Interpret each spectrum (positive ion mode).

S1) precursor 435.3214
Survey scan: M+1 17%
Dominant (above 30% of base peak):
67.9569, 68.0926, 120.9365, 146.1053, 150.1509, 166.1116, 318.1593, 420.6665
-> Not annotated. Retention 1789 s. Energy setting: 30.

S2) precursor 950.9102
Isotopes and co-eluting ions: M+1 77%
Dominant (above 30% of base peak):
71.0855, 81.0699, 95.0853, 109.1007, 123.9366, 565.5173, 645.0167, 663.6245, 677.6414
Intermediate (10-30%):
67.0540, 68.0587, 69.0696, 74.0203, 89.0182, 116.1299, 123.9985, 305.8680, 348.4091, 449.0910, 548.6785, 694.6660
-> Lipid: TG 57:0 (C60H116O6, [M+NH4]+). Retention 1793 s. Energy setting: 30.
Peaks: 67.0540 C5H7+ | 69.0696 C5H9+ | 71.0855 C5H11+ | 81.0699 C6H9+ | 95.0853 C7H11+ | 109.1007 C8H13+ | 565.5173 C36H69O4+ | 663.6245 C43H83O4+ | 677.6414 C44H85O4+

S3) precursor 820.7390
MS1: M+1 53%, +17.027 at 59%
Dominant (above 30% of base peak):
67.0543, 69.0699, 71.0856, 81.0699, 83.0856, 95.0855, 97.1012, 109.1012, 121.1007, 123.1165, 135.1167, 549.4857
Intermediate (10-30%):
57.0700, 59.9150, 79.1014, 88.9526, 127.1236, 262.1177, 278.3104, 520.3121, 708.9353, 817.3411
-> C51H98NO6+; most likely C51H94O6 as [M+NH4]+. No structure assigned. Estimated probability 1.00. Retention 1785 s. Energy setting: 30.
Peaks: 57.0700 C4H9+ | 67.0543 C5H7+ | 69.0699 C5H9+ | 71.0856 C5H11+ | 81.0699 C6H9+ | 83.0856 C6H11+ | 95.0855 C7H11+ | 97.1012 C7H13+ | 109.1012 C8H13+ | 121.1007 C9H13+ | 123.1165 C9H15+ | 135.1167 C10H15+ | 549.4857 C35H65O4+

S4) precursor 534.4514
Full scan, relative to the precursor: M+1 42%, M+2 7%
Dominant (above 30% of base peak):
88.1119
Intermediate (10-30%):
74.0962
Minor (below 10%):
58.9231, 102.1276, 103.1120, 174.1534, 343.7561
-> Precursor ion composition C33H60NO4+; no structure assigned. Retention 1858 s. Energy setting: 30.
Peaks: 74.0962 C4H12N+ | 88.1119 C5H14N+ | 102.1276 C6H16N+ | 103.1120 C6H15O+

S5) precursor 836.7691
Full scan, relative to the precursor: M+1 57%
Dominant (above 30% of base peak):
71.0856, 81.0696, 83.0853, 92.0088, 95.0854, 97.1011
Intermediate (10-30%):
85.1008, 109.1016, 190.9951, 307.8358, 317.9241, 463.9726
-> C52H102NO6+; most likely C52H98O6 as [M+NH4]+. No structure assigned. Likely class: Glycerolipids. Estimated probability 0.94. Retention 1806 s. Energy setting: 30.
Peaks: 71.0856 C5H11+ | 81.0696 C6H9+ | 83.0853 C6H11+ | 85.1008 C6H13+ | 95.0854 C7H11+ | 97.1011 C7H13+ | 109.1016 C8H13+

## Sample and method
Organism: Mus musculus
Mass spectrometer: Thermo Q Exactive Orbitrap
Genotype: wild type
Dose: 100 uM
Treatment: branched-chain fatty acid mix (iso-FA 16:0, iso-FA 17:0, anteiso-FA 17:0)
Material: differentiated adipocytes (cultured cells)
Strain: 3T3-L1
Time: 96 h
Study: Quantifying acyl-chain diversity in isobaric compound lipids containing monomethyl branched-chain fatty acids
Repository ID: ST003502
